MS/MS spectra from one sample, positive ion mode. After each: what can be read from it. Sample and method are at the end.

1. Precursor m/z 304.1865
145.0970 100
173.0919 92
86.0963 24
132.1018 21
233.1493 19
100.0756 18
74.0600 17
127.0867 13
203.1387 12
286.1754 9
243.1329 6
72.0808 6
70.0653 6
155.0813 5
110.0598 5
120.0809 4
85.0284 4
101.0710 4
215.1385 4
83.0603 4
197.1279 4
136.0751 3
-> C13H26N3O5+; most likely C13H25N3O5 as [M+H]+. No structure assigned. (p = 0.99). RT 492 s.
Peaks: 286.1754 C13H24N3O4+ (H2O lost); 243.1329 C11H19N2O4+ (C2H7NO lost); 233.1493 C10H21N2O4+ (C3H5NO lost); 203.1387 C9H19N2O3+; 173.0919 C7H13N2O3+; 155.0813 C7H11N2O2+; 145.0970 C6H13N2O2+; 132.1018 C6H14NO2+; 127.0867 C6H11N2O+; 120.0809 C8H10N+; 110.0598 C6H8NO+; 101.0710 C4H9N2O+; 100.0756 C5H10NO+; 86.0963 C5H12N+; 85.0284 C4H5O2+; 74.0600 C3H8NO+; 72.0808 C4H10N+; 70.0653 C4H8N+
Candidates for C13H25N3O5 [M+H]+, with the chance of each: Ala-Thr-Leu, CC(C)CC(NC(=O)C(NC(=O)C(C)N)C(C)O)C(=O)O, p=11%; Thr-Ala-Leu, CC(C)CC(NC(=O)C(C)NC(=O)C(N)C(C)O)C(=O)O, p=6%; Ala-Thr-Ile, CCC(C)C(NC(=O)C(NC(=O)C(C)N)C(C)O)C(=O)O, p=4%; something else, p=79%

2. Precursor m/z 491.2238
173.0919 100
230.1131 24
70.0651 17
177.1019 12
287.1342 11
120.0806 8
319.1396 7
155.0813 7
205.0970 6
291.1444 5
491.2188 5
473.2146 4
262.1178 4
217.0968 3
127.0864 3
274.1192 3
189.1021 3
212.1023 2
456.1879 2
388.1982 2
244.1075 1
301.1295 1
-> C22H31N6O7+; most likely C22H30N6O7 as [M+H]+. No structure assigned. (p = 0.99). RT 498 s.
Peaks: 491.2188 precursor; 473.2146 C22H29N6O6+ (H2O lost); 319.1396 C15H19N4O4+; 287.1342 C11H19N4O5+; 230.1131 C9H16N3O4+; 205.0970 C11H13N2O2+; 177.1019 C10H13N2O+; 173.0919 C7H13N2O3+; 155.0813 C7H11N2O2+; 120.0806 C8H10N+; 70.0651 C4H8N+
Candidates for C22H30N6O7 [M+H]+, with the chance of each: NCC(=O)NC(Cc1ccccc1)C(=O)NCC(=O)NCC(=O)N1CCCC1C(=O)NCC(=O)O (in silico), p=21%; something else, p=79%

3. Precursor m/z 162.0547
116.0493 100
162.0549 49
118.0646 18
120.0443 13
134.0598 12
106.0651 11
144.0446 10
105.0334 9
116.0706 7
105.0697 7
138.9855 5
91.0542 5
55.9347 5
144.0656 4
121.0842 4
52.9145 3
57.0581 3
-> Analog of 6-Methylcoumarin (Cc1ccc2oc(=O)ccc2c1); mass difference +0.9952, +N -CH. That gives C9H7NO2 ([M+H]+). The scaffold is a hypothesis. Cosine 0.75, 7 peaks. RT 488 s.
Peaks: 162.0549 precursor; 144.0446 C9H6NO+ (H2O lost); 134.0598 C8H8NO+ (CO lost); 118.0646 C8H8N+ (CO2 lost); 116.0493 C8H6N+ (CH2O2 lost); 106.0651 C7H8N+ (C2O2 lost); 91.0542 C7H7+ (C2HNO2 lost)

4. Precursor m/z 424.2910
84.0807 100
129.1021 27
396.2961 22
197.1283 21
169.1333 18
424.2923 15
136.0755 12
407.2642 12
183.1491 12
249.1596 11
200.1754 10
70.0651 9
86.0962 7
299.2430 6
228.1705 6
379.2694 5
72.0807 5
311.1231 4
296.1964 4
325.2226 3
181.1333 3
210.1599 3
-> C21H38N5O4+; most likely C21H37N5O4 as [M+H]+. No structure assigned. Class: Carboxylic acids and derivatives. (p = 0.94). RT 485 s.
Peaks: 424.2923 precursor; 407.2642 C21H35N4O4+ (NH3 lost); 396.2961 C20H38N5O3+ (CO lost); 379.2694 C20H35N4O3+ (CH3NO lost); 299.2430 C15H31N4O2+; 249.1596 C14H21N2O2+; 228.1705 C11H22N3O2+; 200.1754 C10H22N3O+; 197.1283 C10H17N2O2+; 183.1491 C10H19N2O+; 169.1333 C9H17N2O+; 136.0755 C8H10NO+; 129.1021 C6H13N2O+; 86.0962 C5H12N+; 84.0807 C5H10N+; 72.0807 C4H10N+; 70.0651 C4H8N+
Candidates for C21H37N5O4 [M+H]+, with the chance of each: CC(C)C1NC(=O)C2CCCN2C(=O)C(C(C)C)NC(=O)C(CCCCN)NC1=O (in silico), p=13%; CC(C)C1NC(=O)C(C(C)C)NC(=O)C2CCCN2C(=O)C(CCCCN)NC1=O (in silico), p=3%; something else, p=84%

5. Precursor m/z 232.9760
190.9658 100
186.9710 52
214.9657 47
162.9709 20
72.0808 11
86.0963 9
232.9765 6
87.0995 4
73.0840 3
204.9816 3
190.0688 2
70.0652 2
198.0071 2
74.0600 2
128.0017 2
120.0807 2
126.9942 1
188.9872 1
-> C9H7Cl2O3+; most likely C9H6Cl2O3 as [M+H]+. No structure assigned. (p = 0.95). RT 484 s.
Peaks: 232.9765 precursor; 214.9657 C9H5Cl2O2+ (H2O lost); 190.9658 C7H5Cl2O2+ (C2H2O lost); 186.9710 C8H5Cl2O+ (CH2O2 lost); 162.9709 C6H5Cl2O+ (C3H2O2 lost)
Candidates for C9H6Cl2O3 [M+H]+, with the chance of each: (2,4-dichlorophenyl) 2-oxopropanoate, CC(=O)C(=O)Oc1ccc(Cl)cc1Cl, p=21%; (2,4-dichloro-6-formylphenyl) acetate, CC(=O)Oc1c(Cl)cc(Cl)cc1C=O, p=4%; something else, p=75%

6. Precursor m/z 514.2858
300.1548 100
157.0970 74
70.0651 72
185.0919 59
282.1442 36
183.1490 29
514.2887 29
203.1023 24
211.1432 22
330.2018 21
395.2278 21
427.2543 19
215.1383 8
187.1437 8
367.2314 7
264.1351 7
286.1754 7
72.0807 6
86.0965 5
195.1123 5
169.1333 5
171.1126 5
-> C23H40N5O8+; most likely C23H39N5O8 as [M+H]+. No structure assigned. Class: Polypeptides. (p = 0.99). RT 490 s.
Peaks: 514.2887 precursor; 427.2543 C20H35N4O6+ (C3H5NO2 lost); 395.2278 C19H31N4O5+; 367.2314 C17H35O8+; 330.2018 C15H28N3O5+; 300.1548 C13H22N3O5+; 286.1754 C13H24N3O4+; 282.1442 C13H20N3O4+; 215.1383 C10H19N2O3+; 211.1432 C11H19N2O2+; 203.1023 C8H15N2O4+; 195.1123 C10H15N2O2+; 187.1437 C9H19N2O2+; 185.0919 C8H13N2O3+; 183.1490 C10H19N2O+; 171.1126 C8H15N2O2+; 169.1333 C9H17N2O+; 157.0970 C7H13N2O2+; 86.0965 C5H12N+; 72.0807 C4H10N+; 70.0651 C4H8N+

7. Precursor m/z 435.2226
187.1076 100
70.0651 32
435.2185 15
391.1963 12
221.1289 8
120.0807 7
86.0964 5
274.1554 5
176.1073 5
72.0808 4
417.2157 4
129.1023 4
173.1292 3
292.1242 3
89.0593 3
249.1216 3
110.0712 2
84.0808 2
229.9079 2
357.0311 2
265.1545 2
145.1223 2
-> C21H31N4O6+; most likely C21H30N4O6 as [M+H]+. No structure assigned. Class: Polypeptides. (p = 0.96). RT 493 s.
Peaks: 435.2185 precursor; 391.1963 C19H27N4O5+ (C2H4O lost); 274.1554 C15H20N3O2+; 221.1289 C12H17N2O2+; 187.1076 C8H15N2O3+; 176.1073 C11H14NO+; 120.0807 C8H10N+; 86.0964 C5H12N+; 72.0808 C4H10N+; 70.0651 C4H8N+
Candidates for C21H30N4O6 [M+H]+, with the chance of each: CC(NC(=O)C1CCCN1C(=O)C(Cc1ccccc1)NC(=O)C(N)C(C)O)C(=O)O (in silico), p=11%; CC(NC(=O)C1CCCN1C(=O)C(NC(=O)C(N)Cc1ccccc1)C(C)O)C(=O)O (in silico), p=5%; something else, p=84%

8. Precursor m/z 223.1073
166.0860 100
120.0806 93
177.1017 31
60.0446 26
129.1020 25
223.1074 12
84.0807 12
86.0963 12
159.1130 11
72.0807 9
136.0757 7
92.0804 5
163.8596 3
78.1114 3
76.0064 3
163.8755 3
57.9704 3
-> Ion formula C11H15N2O3+; adduct and structure open. Class: Carboxylic acids and derivatives. (p = 1.00). RT 495 s.
Peaks: 223.1074 precursor; 177.1017 C10H13N2O+ (CH2O2 lost); 166.0860 C9H12NO2+ (C2H3NO lost); 136.0757 C8H10NO+ (C3H5NO2 lost); 120.0806 C8H10N+; 86.0963 C5H12N+; 84.0807 C5H10N+; 72.0807 C4H10N+; 60.0446 C2H6NO+

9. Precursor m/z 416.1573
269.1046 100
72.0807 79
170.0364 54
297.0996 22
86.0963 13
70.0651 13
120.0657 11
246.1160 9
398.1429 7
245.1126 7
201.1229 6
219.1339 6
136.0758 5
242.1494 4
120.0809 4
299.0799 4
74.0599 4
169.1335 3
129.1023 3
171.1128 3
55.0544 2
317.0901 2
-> C18H27ClN3O6+; most likely C18H26ClN3O6 as [M+H]+. No structure assigned. Class: Carboxylic acids and derivatives. (p = 0.98). RT 496 s.
Peaks: 297.0996 C14H18ClN2O3+; 269.1046 C13H18ClN2O2+; 245.1126 C10H17N2O5+; 242.1494 C11H20N3O3+; 219.1339 C9H19N2O4+; 201.1229 C9H17N2O3+; 170.0364 C8H9ClNO+; 136.0758 C8H10NO+; 120.0657 C4H10NO3+; 86.0963 C5H12N+; 72.0807 C4H10N+; 70.0651 C4H8N+
Candidates for C18H26ClN3O6 [M+H]+, with the chance of each: CC(C)C(NC(=O)C(N)Cc1ccc(O)c(Cl)c1)C(=O)NC(C(=O)O)C(C)O (in silico), p=13%; CC(C)C(N)C(=O)NC(Cc1ccc(O)c(Cl)c1)C(=O)NC(C(=O)O)C(C)O (in silico), p=10%; something else, p=77%

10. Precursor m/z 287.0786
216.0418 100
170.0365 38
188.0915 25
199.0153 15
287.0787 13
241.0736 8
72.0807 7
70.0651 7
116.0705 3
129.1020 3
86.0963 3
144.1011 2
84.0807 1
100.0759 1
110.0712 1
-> C12H16ClN2O4+; most likely C12H15ClN2O4 as [M+H]+. No structure assigned. Class: Carboxylic acids and derivatives. (p = 0.97). RT 482 s.
Peaks: 287.0787 precursor; 241.0736 C11H14ClN2O2+ (CH2O2 lost); 216.0418 C9H11ClNO3+ (C3H5NO lost); 199.0153 C9H8ClO3+ (C3H8N2O lost); 188.0915 C8H14NO4+ (C4H2ClN lost); 170.0365 C8H9ClNO+; 72.0807 C4H10N+; 70.0651 C4H8N+
Candidates for C12H15ClN2O4 [M+H]+, with the chance of each: CC(N)C(=O)NC(Cc1ccc(O)c(Cl)c1)C(=O)O (in silico), p=24%; something else, p=76%

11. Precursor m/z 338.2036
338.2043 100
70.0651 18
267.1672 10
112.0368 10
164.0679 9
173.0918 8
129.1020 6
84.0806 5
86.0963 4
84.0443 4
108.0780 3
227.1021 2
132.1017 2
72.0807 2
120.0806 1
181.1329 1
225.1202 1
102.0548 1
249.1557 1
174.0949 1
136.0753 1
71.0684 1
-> C15H29N3NaO4+; most likely C15H29N3O4 as [M+Na]+. No structure assigned. (p = 0.94). RT 506 s.
Peaks: 338.2043 precursor; 267.1672 C12H24N2NaO3+ (C3H5NO lost); 227.1021 C10H15N2O4+; 225.1202 C9H18N2NaO3+; 181.1329 C10H17N2O+; 173.0918 C7H13N2O3+; 164.0679 C7H11NNaO2+; 136.0753 C8H10NO+; 132.1017 C6H14NO2+; 129.1020 C6H13N2O+; 120.0806 C8H10N+; 112.0368 C3H7NNaO2+; 108.0780 C5H11NNa+; 102.0548 C4H8NO2+; 86.0963 C5H12N+; 84.0806 C5H10N+; 84.0443 C4H6NO+; 72.0807 C4H10N+; 70.0651 C4H8N+

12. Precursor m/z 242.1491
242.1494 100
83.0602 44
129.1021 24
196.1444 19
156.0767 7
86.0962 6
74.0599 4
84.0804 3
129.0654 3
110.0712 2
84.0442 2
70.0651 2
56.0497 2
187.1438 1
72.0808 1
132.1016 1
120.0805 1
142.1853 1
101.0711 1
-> C11H20N3O3+; most likely C11H19N3O3 as [M+H]+. No structure assigned. Class: Carboxylic acids and derivatives. (p = 0.83). RT 488 s.
Peaks: 242.1494 precursor; 196.1444 C10H18N3O+ (CH2O2 lost); 156.0767 C6H10N3O2+ (C5H10O lost); 129.1021 C6H13N2O+; 129.0654 C5H9N2O2+; 110.0712 C5H8N3+; 86.0962 C5H12N+; 84.0804 C5H10N+; 84.0442 C4H6NO+; 83.0602 C4H7N2+; 74.0599 C3H8NO+
Candidates for C11H19N3O3 [M+H]+, with the chance of each: CCC(C)C(NC(=O)C1CCC(N)=N1)C(=O)O (in silico), p=10%; CC(C)CC(NC(=O)C1CCC(N)=N1)C(=O)O (in silico), p=9%; something else, p=81%

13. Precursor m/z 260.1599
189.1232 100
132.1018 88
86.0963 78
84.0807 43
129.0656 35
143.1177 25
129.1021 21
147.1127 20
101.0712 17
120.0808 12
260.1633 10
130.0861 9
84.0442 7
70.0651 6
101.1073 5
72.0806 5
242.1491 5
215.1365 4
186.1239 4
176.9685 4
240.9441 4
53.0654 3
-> C11H22N3O4+; most likely C11H21N3O4 as [M+H]+. No structure assigned. (p = 0.98). RT 491 s.
Peaks: 260.1633 precursor; 242.1491 C11H20N3O3+ (H2O lost); 189.1232 C8H17N2O3+ (C3H5NO lost); 147.1127 C6H15N2O2+; 143.1177 C7H15N2O+; 132.1018 C6H14NO2+; 130.0861 C6H12NO2+; 129.1021 C6H13N2O+; 129.0656 C5H9N2O2+; 120.0808 C8H10N+; 101.1073 C5H13N2+; 101.0712 C4H9N2O+; 86.0963 C5H12N+; 84.0807 C5H10N+; 84.0442 C4H6NO+; 72.0806 C4H10N+; 70.0651 C4H8N+
Candidates for C11H21N3O4 [M+H]+, with the chance of each: Ala-Gly-Ile, CCC(C)C(NC(=O)CNC(=O)C(C)N)C(=O)O, p=11%; Ala-Gly-Leu, CC(C)CC(NC(=O)CNC(=O)C(C)N)C(=O)O, p=3%; something else, p=86%

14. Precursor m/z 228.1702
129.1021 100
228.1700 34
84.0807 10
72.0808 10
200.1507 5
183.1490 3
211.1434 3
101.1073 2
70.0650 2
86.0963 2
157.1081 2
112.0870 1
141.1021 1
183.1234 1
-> Ion formula C11H22N3O2+; adduct and structure open. Class: Carboxylic acids and derivatives. (p = 0.96). RT 490 s.
Peaks: 228.1700 precursor; 129.1021 C6H13N2O+ (C5H9NO lost); 84.0807 C5H10N+; 72.0808 C4H10N+

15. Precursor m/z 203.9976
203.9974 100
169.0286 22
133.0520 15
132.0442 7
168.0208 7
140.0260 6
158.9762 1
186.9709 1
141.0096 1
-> Ion formula C8H8Cl2NO+; adduct and structure open. (p = 1.00). RT 482 s.
Peaks: 203.9974 precursor; 186.9709 C8H5Cl2O+ (NH3 lost); 169.0286 C8H8ClNO+•; 168.0208 C8H7ClNO+ (HCl lost); 158.9762 C7H5Cl2+ (CH3NO lost); 140.0260 C7H7ClN+ (CHClO lost)
Candidates for C8H9Cl2NO2 [M+H-H2O]+, with the chance of each: NCC(O)c1cc(Cl)c(O)c(Cl)c1 (in silico), p=15%; 4-(2-amino-1-hydroxyethyl)-3,5-dichlorophenol, NCC(O)c1c(Cl)cc(O)cc1Cl, p=7%; something else, p=78%

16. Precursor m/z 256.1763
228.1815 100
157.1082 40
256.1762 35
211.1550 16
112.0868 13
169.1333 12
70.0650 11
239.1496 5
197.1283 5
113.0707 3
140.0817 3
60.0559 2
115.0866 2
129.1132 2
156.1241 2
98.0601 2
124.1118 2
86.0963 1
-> Ion formula probably C11H22N5O2+. Class: Carboxylic acids and derivatives. (p = 0.66). RT 493 s.
Peaks: 256.1762 precursor; 239.1496 C11H19N4O2+ (NH3 lost); 228.1815 C10H22N5O+ (CO lost); 211.1550 C10H19N4O+ (CH3NO lost); 197.1283 C10H17N2O2+ (CH5N3 lost); 169.1333 C9H17N2O+ (C2H5N3O lost); 157.1082 C6H13N4O+ (C5H9NO lost); 112.0868 C5H10N3+; 70.0650 C4H8N+

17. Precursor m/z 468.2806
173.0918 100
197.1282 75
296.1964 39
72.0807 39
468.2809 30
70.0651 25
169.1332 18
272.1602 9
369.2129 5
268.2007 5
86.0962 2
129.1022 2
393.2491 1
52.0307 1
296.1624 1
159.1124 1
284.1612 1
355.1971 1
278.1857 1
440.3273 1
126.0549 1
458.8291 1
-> C22H38N5O6+; most likely C22H37N5O6 as [M+H]+. No structure assigned. (p = 0.98). RT 507 s.
Peaks: 468.2809 precursor; 369.2129 C17H29N4O5+ (C5H9NO lost); 296.1964 C15H26N3O3+; 272.1602 C12H22N3O4+; 268.2007 C14H26N3O2+; 197.1282 C10H17N2O2+; 173.0918 C7H13N2O3+; 169.1332 C9H17N2O+; 72.0807 C4H10N+; 70.0651 C4H8N+
Candidates for C22H37N5O6 [M+H]+, with the chance of each: CC(C)C(N)C(=O)N1CCCC1C(=O)NC(C(=O)N1CCCC1C(=O)NCC(=O)O)C(C)C (in silico), p=20%; something else, p=80%

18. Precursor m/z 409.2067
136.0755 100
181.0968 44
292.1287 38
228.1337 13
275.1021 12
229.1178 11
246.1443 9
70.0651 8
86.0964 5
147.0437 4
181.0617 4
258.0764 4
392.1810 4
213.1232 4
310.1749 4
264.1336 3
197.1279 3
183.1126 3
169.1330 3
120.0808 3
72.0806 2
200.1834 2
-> C19H29N4O6+; most likely C19H28N4O6 as [M+H]+. No structure assigned. (p = 0.98). RT 501 s.
Peaks: 292.1287 C14H18N3O4+; 275.1021 C14H15N2O4+; 246.1443 C10H20N3O4+; 229.1178 C10H17N2O4+; 228.1337 C10H18N3O3+; 181.0968 C9H13N2O2+; 147.0437 C9H7O2+; 136.0755 C8H10NO+; 86.0964 C5H12N+; 70.0651 C4H8N+
Candidates for C19H28N4O6 [M+H]+, with the chance of each: Tyr-Gln-Val, CC(C)C(NC(=O)C(CCC(N)=O)NC(=O)C(N)Cc1ccc(O)cc1)C(=O)O, p=50%; something else, p=50%

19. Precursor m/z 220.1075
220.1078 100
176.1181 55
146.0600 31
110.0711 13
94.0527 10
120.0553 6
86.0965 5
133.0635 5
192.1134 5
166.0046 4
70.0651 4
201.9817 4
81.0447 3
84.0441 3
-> Ion formula probably C11H14N3O2+. (p = 0.87). RT 486 s.
Peaks: 220.1078 precursor; 192.1134 C10H14N3O+ (CO lost); 176.1181 C10H14N3+ (CO2 lost); 146.0600 C9H8NO+ (C2H6N2O lost); 120.0553 C6H6N3+; 110.0711 C5H8N3+; 94.0527 C5H6N2+•; 84.0441 C4H6NO+; 81.0447 C4H5N2+; 70.0651 C4H8N+

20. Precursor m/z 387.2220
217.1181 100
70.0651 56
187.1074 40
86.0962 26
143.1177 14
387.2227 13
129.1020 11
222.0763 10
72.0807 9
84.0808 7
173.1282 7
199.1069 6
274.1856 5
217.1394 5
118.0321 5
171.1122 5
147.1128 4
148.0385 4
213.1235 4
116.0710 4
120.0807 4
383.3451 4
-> C17H31N4O6+; most likely C17H30N4O6 as [M+H]+. No structure assigned. Class: Polypeptides. (p = 0.96). RT 496 s.
Peaks: 387.2227 precursor; 217.1181 C9H17N2O4+; 199.1069 C9H15N2O3+; 187.1074 C8H15N2O3+; 173.1282 C8H17N2O2+; 171.1122 C8H15N2O2+; 147.1128 C6H15N2O2+; 143.1177 C7H15N2O+; 129.1020 C6H13N2O+; 86.0962 C5H12N+; 84.0808 C5H10N+; 72.0807 C4H10N+; 70.0651 C4H8N+
Candidates for C17H30N4O6 [M+H]+, with the chance of each: CCC(C)C(NC(=O)CN)C(=O)N1CCCC1C(=O)NC(C(=O)O)C(C)O (in silico), p=7%; CC(C)CC(NC(=O)CN)C(=O)N1CCCC1C(=O)NC(C(=O)O)C(C)O (in silico), p=3%; something else, p=90%

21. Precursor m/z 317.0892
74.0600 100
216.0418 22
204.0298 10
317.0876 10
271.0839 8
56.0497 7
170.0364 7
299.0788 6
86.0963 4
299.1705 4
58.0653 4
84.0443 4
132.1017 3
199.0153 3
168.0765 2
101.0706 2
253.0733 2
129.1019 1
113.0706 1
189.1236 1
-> C13H18ClN2O5+; most likely C13H17ClN2O5 as [M+H]+. No structure assigned. Class: Carboxylic acids and derivatives. (p = 1.00). RT 482 s.
Peaks: 317.0876 precursor; 299.0788 C13H16ClN2O4+ (H2O lost); 271.0839 C12H16ClN2O3+ (CH2O2 lost); 216.0418 C9H11ClNO3+; 170.0364 C8H9ClNO+; 86.0963 C5H12N+; 74.0600 C3H8NO+; 56.0497 C3H6N+
Candidates for C13H17ClN2O5 [M+H]+, with the chance of each: CC(O)C(N)C(=O)NC(Cc1ccc(O)c(Cl)c1)C(=O)O (in silico), p=24%; something else, p=76%

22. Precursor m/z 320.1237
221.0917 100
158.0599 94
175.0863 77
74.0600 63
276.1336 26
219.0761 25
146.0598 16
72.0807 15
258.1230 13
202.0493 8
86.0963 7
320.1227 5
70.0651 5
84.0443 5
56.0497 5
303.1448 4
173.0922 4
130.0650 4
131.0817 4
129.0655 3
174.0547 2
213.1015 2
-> C15H18N3O5+; most likely C15H17N3O5 as [M+H]+. No structure assigned. (p = 0.82). RT 504 s.
Peaks: 320.1227 precursor; 276.1336 C14H18N3O3+ (CO2 lost); 258.1230 C14H16N3O2+ (CH2O3 lost); 221.0917 C11H13N2O3+ (C4H5NO2 lost); 219.0761 C11H11N2O3+; 202.0493 C11H8NO3+; 175.0863 C10H11N2O+; 173.0922 C7H13N2O3+; 158.0599 C10H8NO+; 146.0598 C9H8NO+; 130.0650 C9H8N+; 86.0963 C5H12N+; 84.0443 C4H6NO+; 74.0600 C3H8NO+; 72.0807 C4H10N+; 70.0651 C4H8N+; 56.0497 C3H6N+

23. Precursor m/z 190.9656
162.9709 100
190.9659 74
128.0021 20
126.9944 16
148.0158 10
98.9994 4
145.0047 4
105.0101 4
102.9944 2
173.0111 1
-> C7H5Cl2O2+; most likely C7H4Cl2O2 as [M+H]+. No structure assigned. (p = 0.98). RT 484 s.
Peaks: 190.9659 precursor; 162.9709 C6H5Cl2O+ (CO lost); 128.0021 C6H5ClO+•; 126.9944 C6H4ClO+ (CHClO lost); 98.9994 C5H4Cl+ (C2HClO2 lost)

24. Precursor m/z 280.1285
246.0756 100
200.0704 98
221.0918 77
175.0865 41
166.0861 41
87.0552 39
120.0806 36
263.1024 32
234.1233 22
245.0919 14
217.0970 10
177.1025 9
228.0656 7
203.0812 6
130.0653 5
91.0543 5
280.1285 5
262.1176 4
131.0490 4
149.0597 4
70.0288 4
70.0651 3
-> asparaginyl-phenylalanine, C13H17N3O4, [M+H]+, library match (level 2). SMILES NC(=O)CC(N)C(=O)NC(Cc1ccccc1)C(=O)O Regioisomers cannot be ruled out by MS2. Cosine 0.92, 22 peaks. RT 486 s.
Peaks: 280.1285 precursor; 263.1024 C13H15N2O4+ (NH3 lost); 245.0919 C13H13N2O3+ (H2O + NH3 lost); 234.1233 C12H16N3O2+ (CH2O2 lost); 221.0918 C11H13N2O3+ (C2H5NO lost); 217.0970 C12H13N2O2+ (CH5NO2 lost); 203.0812 C11H11N2O2+ (C2H7NO2 lost); 200.0704 C12H10NO2+ (CH8N2O2 lost); 177.1025 C10H13N2O+; 175.0865 C10H11N2O+; 166.0861 C9H12NO2+; 149.0597 C9H9O2+; 131.0490 C9H7O+; 130.0653 C9H8N+; 120.0806 C8H10N+ phenylalanine immonium; 91.0543 C7H7+ benzyl/tropylium; 87.0552 C3H7N2O+

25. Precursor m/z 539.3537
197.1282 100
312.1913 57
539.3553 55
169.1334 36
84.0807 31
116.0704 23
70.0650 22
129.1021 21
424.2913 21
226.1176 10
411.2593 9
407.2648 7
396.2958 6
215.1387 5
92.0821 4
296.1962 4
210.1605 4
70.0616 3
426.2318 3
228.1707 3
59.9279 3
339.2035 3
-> C26H47N6O6+; most likely C26H46N6O6 as [M+H]+. No structure assigned. Class: Polypeptides. (p = 0.99). RT 507 s.
Peaks: 539.3553 precursor; 424.2913 C21H38N5O4+; 411.2593 C20H35N4O5+; 407.2648 C21H35N4O4+; 396.2958 C20H38N5O3+; 312.1913 C15H26N3O4+; 226.1176 C10H16N3O3+; 215.1387 C10H19N2O3+; 197.1282 C10H17N2O2+; 169.1334 C9H17N2O+; 129.1021 C6H13N2O+; 116.0704 C5H10NO2+; 84.0807 C5H10N+; 70.0650 C4H8N+

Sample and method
Sample origin: Homo sapiens
This injection: material: vaginal fluid; method: LC-MS/MS positive, data-dependent MS2 setting IE2
Project: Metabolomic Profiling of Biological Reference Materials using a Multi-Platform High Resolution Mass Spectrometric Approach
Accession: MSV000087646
